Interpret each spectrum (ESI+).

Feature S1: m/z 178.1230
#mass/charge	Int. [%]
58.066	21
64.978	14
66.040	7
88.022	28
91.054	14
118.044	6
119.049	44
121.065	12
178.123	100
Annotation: Composition C11H16NO+; not identified further. (p = 1.00). tR 249 s.
Annotated peaks: 178.123 C11H16NO+ (precursor) | 121.065 C8H9O+ (loss of C3H7N) | 119.049 C8H7O+ (loss of C3H9N) | 91.054 C7H7+ (loss of C4H9NO) | 58.066 C3H8N+
Chance of each structure for C11H16NO [M]+: trimethyl(phenacyl)azanium, C[N+](C)(C)CC(=O)c1ccccc1 (30%) | (2-formylphenyl)methyl-trimethylazanium, C[N+](C)(C)Cc1ccccc1C=O (23%) | (3-formylphenyl)methyl-trimethylazanium, C[N+](C)(C)Cc1cccc(C=O)c1 (8%) | (4-formylphenyl)methyl-trimethylazanium, C[N+](C)(C)Cc1ccc(C=O)cc1 (5%) | none of these (34%)

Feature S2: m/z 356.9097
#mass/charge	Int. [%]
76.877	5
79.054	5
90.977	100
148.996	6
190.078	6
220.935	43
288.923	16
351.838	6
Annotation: Not annotated. tR 261 s.

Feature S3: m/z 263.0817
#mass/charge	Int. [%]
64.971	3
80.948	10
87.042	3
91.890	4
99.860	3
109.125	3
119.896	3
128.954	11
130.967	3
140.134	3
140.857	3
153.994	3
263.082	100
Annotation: No annotation. tR 271 s.

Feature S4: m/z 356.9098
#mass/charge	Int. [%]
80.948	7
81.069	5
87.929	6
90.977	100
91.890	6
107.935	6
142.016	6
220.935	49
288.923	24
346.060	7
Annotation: Unknown. tR 291 s.
